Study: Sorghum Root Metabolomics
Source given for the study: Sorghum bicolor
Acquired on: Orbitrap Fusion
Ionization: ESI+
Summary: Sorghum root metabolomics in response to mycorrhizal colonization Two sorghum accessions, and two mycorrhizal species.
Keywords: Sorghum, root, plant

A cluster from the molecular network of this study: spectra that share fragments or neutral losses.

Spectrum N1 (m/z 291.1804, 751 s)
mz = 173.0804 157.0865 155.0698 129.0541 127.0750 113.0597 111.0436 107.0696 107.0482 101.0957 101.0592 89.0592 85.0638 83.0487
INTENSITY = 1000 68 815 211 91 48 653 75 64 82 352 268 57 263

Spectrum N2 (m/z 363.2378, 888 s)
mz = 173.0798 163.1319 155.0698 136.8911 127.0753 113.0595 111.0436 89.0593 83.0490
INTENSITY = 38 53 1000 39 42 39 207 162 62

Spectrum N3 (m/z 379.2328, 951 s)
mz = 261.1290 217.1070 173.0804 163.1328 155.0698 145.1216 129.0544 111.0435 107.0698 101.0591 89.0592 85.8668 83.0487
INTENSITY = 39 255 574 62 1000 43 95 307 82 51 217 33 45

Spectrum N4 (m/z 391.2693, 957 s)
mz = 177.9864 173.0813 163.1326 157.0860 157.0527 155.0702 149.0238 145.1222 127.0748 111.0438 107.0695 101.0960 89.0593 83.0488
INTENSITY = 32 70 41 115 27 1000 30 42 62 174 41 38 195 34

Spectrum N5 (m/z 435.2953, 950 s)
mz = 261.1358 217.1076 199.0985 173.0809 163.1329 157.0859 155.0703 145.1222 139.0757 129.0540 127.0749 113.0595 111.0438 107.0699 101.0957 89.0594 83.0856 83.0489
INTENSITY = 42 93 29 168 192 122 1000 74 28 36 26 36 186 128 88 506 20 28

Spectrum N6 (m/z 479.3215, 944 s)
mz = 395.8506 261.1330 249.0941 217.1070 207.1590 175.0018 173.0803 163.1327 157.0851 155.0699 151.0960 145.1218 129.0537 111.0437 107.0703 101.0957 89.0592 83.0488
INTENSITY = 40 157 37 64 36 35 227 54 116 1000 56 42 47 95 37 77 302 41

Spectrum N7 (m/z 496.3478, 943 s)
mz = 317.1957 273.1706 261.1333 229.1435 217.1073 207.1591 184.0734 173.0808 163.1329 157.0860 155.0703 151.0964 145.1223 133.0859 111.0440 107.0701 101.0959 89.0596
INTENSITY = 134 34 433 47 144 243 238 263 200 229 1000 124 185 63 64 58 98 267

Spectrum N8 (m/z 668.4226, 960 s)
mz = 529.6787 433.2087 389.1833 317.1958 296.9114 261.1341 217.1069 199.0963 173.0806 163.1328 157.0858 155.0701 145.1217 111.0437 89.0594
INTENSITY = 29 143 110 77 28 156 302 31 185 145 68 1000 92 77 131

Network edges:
N5 - N4: 44.0260 (+C2H4O)
N6 - N5: 44.0262 (+C2H4O)
N5 - N3: 56.0625 (+C4H8)
N5 - N2: 72.0575 (+C4H8O)
N8 - N5: 233.1273 (+C10H19NO5)
N7 - N5: 61.0525 (+C2H7NO)
N5 - N1: 144.1149 (+C8H16O2)

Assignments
N5: Putatively Bis[2-(2-butoxyethoxy)ethyl] hexandioate (C22H42O8, [M+H]+): CCCCOCCOCCOC(=O)CCCCC(=O)OCCOCCOCCCC
N4: Likely formula C20H38O7 ([M+H]+, ion C20H39O7+).
N6: analog of N5 with +C2H4O: C24H46O9 as [M+H]+ (level 3).
N3: Likely formula C18H34O8 ([M+H]+, ion C18H35O8+).
N2: Likely formula C18H34O7 ([M+H]+, ion C18H35O7+).
N8: Likely formula C32H58O13 ([M+NH4]+, ion C32H62NO13+).
N7: Likely formula C24H46O9 ([M+NH4]+, ion C24H50NO9+).
N1: Likely formula C14H26O6 ([M+H]+, ion C14H27O6+).
